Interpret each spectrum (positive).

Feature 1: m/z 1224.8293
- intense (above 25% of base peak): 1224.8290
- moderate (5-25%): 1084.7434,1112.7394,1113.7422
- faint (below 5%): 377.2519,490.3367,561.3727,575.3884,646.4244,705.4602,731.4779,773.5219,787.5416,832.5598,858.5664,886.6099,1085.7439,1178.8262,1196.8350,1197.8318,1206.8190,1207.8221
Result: Likely formula C62H111N11O12 ([M+Na]+, ion C62H111N11NaO12+). Estimated probability 0.96. Retention 472 s.
Assigned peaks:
  1084.7434 C54H99N11NaO10+
  1178.8262 C61H109N11NaO10+
  1196.8350 C61H111N11NaO11+
  1206.8190 C62H109N11NaO11+
  1224.8290 C62H111N11NaO12+ precursor

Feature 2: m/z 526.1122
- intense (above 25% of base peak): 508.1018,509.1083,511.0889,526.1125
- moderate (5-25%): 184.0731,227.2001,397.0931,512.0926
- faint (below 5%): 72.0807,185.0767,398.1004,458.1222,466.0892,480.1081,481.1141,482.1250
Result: Likely formula C29H19NO9 ([M+H]+, ion C29H20NO9+). Estimated probability 0.85. Retention 419 s.
Assigned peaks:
  397.0931 C24H15NO5+•
  508.1018 C29H18NO8+
  509.1083 C29H19NO8+•
  511.0889 C28H17NO9+•
  526.1125 C29H20NO9+ precursor

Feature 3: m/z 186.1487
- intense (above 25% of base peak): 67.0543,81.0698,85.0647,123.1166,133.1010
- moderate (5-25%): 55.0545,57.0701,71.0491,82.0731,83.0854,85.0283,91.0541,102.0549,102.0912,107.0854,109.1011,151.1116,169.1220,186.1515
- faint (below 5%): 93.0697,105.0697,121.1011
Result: Ion formula C10H20NO2+; adduct and structure open. Estimated probability 1.00. Retention 434 s.
Assigned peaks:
  55.0545 C4H7+
  57.0701 C4H9+
  67.0543 C5H7+
  71.0491 C4H7O+
  81.0698 C6H9+
  83.0854 C6H11+
  85.0283 C4H5O2+
  85.0647 C5H9O+
  91.0541 C7H7+
  102.0549 C4H8NO2+
  102.0912 C5H12NO+
  105.0697 C8H9+
  107.0854 C8H11+
  109.1011 C8H13+
  121.1011 C9H13+
  123.1166 C9H15+
  133.1010 C10H13+
  151.1116 C10H15O+
  169.1220 C10H17O2+

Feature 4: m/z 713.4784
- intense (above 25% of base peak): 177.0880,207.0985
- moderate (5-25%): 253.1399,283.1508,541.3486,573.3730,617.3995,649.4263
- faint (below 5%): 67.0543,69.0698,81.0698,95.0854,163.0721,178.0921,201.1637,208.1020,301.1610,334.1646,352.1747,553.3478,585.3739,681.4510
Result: No annotation. Retention 522 s.

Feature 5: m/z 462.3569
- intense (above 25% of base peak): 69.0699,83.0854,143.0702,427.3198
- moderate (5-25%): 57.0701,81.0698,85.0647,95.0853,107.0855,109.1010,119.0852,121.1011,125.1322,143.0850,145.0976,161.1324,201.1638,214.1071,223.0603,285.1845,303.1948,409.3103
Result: Ion formula C28H48NO4+; adduct and structure open. Estimated probability 1.00. Retention 465 s.
Assigned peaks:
  57.0701 C4H9+
  69.0699 C5H9+
  81.0698 C6H9+
  83.0854 C6H11+
  85.0647 C5H9O+
  95.0853 C7H11+
  107.0855 C8H11+
  109.1010 C8H13+
  119.0852 C9H11+
  121.1011 C9H13+
  125.1322 C9H17+
  143.0702 C7H11O3+
  143.0850 C11H11+
  161.1324 C12H17+
  201.1638 C15H21+
  214.1071 C10H16NO4+
  303.1948 C19H27O3+
  409.3103 C28H41O2+
  427.3198 C28H43O3+

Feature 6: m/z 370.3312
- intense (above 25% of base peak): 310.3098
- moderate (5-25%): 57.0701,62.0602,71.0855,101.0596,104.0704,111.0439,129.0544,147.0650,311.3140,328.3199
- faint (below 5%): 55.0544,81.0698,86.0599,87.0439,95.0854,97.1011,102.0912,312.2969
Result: Likely formula C22H43NO3 ([M+H]+, ion C22H44NO3+). Estimated probability 0.95. Retention 525 s.
Assigned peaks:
  57.0701 C4H9+
  62.0602 C2H8NO+
  71.0855 C5H11+
  87.0439 C4H7O2+
  101.0596 C5H9O2+
  104.0704 C4H10NO2+
  111.0439 C6H7O2+
  129.0544 C6H9O3+
  310.3098 C20H40NO+
  328.3199 C20H42NO2+
Candidates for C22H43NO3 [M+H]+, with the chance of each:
  2-(octadecanoylamino)ethyl acetate, CCCCCCCCCCCCCCCCCC(=O)NCCOC(C)=O 0.21
  none of these 0.79

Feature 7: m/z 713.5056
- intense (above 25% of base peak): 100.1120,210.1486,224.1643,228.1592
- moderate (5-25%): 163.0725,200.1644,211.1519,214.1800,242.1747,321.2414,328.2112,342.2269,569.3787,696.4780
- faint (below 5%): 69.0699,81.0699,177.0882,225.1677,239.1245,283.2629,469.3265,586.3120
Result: Likely formula C37H65N3O9 ([M+NH4]+, ion C37H69N4O9+). Class: Peptidomimetics. Estimated probability 0.99. Retention 501 s.
Assigned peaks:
  100.1120 C6H14N+
  200.1644 C11H22NO2+
  210.1486 C12H20NO2+
  214.1800 C12H24NO2+
  224.1643 C13H22NO2+
  228.1592 C12H22NO3+
  242.1747 C13H24NO3+
  283.2629 C18H35O2+
  321.2414 C20H33O3+
  328.2112 C17H30NO5+
  342.2269 C18H32NO5+
  569.3787 C30H53N2O8+
  696.4780 C37H66N3O9+
Candidates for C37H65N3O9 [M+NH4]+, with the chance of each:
  CCC(C)C1C(=O)OC(C(C)C)C(=O)N(C)C(C(C)CC)C(=O)OC(C(C)C)C(=O)N(C)C(C(C)CC)C(=O)OC(CC(C)C)C(=O)N1C (in silico) 0.06
  CCC(C)C1OC(=O)C(C(C)C)N(C)C(=O)C(C(C)CC)OC(=O)C(C(C)C)N(C)C(=O)C(C(C)CC)OC(=O)C(CC(C)C)N(C)C1=O 0.05
  CCC(C)C1OC(=O)C(C(C)CC)N(C)C(=O)C(C(C)C)OC(=O)C(C(C)CC)N(C)C(=O)C(C(C)C)OC(=O)C(C(C)CC)N(C)C1=O (in silico) 0.03
  none of these 0.86

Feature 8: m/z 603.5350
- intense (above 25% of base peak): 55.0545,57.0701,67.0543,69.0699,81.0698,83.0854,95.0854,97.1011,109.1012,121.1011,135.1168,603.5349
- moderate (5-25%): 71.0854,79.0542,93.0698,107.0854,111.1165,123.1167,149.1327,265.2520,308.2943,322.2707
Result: Likely formula C39H72O5 ([M+H-H2O]+, ion C39H71O4+). Class: Glycerolipids. Estimated probability 0.95. Retention 630 s.
Assigned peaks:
  55.0545 C4H7+
  57.0701 C4H9+
  67.0543 C5H7+
  69.0699 C5H9+
  71.0854 C5H11+
  79.0542 C6H7+
  81.0698 C6H9+
  83.0854 C6H11+
  93.0698 C7H9+
  95.0854 C7H11+
  97.1011 C7H13+
  107.0854 C8H11+
  109.1012 C8H13+
  111.1165 C8H15+
  121.1011 C9H13+
  123.1167 C9H15+
  135.1168 C10H15+
  149.1327 C11H17+
  265.2520 C18H33O+
  603.5349 C39H71O4+ precursor

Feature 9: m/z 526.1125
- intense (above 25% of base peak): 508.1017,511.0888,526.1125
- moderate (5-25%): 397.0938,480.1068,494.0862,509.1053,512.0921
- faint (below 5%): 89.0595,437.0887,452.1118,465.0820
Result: Ion formula C29H20NO9+; adduct and structure open. Estimated probability 0.95. Retention 460 s.
Assigned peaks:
  480.1068 C28H18NO7+
  494.0862 C28H16NO8+
  508.1017 C29H18NO8+
  511.0888 C28H17NO9+•
  526.1125 C29H20NO9+ precursor

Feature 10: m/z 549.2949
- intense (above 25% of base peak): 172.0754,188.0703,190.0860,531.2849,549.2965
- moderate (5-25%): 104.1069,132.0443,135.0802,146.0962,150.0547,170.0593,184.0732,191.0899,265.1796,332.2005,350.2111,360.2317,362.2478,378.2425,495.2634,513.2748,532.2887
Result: Formula only (level 4): ion C32H41N2O6+; adduct uncertain. Retention 434 s.
Assigned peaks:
  104.1069 C5H14NO+
  132.0443 C8H6NO+
  135.0802 C9H11O+
  146.0962 C10H12N+
  150.0547 C8H8NO2+
  170.0593 C11H8NO+
  172.0754 C11H10NO+
  184.0732 C9H12O4+•
  188.0703 C11H10NO2+
  190.0860 C11H12NO2+
  265.1796 C16H25O3+
  332.2005 C23H26NO+
  350.2111 C23H28NO2+
  360.2317 C25H30NO+
  362.2478 C25H32NO+
  378.2425 C25H32NO2+
  495.2634 C32H35N2O3+
  513.2748 C32H37N2O4+
  531.2849 C32H39N2O5+
  549.2965 C32H41N2O6+ precursor

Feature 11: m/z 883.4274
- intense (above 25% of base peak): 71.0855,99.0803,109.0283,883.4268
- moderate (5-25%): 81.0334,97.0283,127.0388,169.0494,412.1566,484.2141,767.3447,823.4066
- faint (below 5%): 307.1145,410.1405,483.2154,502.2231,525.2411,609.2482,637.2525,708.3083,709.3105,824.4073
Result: Likely formula C42H68O18 ([M+Na]+, ion C42H68NaO18+). Estimated probability 0.93. Retention 515 s.
Assigned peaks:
  71.0855 C5H11+
  81.0334 C5H5O+
  97.0283 C5H5O2+
  99.0803 C6H11O+
  109.0283 C6H5O2+
  127.0388 C6H7O3+
  169.0494 C8H9O4+
  307.1145 C14H20NaO6+
  410.1405 C16H26O12+•
  483.2154 C31H31O5+
  767.3447 C36H56NaO16+
  823.4066 C40H64NaO16+
  883.4268 C42H68NaO18+ precursor

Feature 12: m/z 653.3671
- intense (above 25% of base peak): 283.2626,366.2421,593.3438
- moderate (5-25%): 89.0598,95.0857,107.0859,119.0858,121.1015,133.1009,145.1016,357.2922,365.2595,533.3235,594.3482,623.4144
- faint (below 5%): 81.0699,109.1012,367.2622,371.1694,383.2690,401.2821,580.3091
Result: Likely formula C36H54O9 ([M+Na]+, ion C36H54NaO9+). Estimated probability 0.95. Retention 500 s.
Assigned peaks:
  81.0699 C6H9+
  95.0857 C7H11+
  107.0859 C8H11+
  109.1012 C8H13+
  119.0858 C9H11+
  121.1015 C9H13+
  133.1009 C10H13+
  145.1016 C11H13+
  283.2626 C18H35O2+
  367.2622 C25H35O2+
  371.1694 C18H27O8+
  533.3235 C32H46NaO5+
  593.3438 C34H50NaO7+

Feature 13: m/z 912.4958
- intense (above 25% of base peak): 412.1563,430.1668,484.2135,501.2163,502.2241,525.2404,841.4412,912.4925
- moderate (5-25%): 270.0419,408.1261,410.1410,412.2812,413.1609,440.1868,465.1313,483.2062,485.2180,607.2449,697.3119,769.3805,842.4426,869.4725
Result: No confident match or formula. Retention 448 s.

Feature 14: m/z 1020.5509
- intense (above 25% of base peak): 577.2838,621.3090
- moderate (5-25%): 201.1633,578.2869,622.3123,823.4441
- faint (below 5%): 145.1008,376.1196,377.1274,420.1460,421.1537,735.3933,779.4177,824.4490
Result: Not annotated. Retention 534 s.

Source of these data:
Source: Alternaria
Mass spectrometer: Q Exactive
Preparation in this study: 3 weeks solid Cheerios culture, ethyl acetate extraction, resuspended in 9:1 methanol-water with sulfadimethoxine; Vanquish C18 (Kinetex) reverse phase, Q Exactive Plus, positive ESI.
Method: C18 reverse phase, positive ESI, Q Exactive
Time: 3 weeks
Extract: ethyl acetate
Material: fungal culture extract
Project: Chemical and Genetic Fungal Diversity
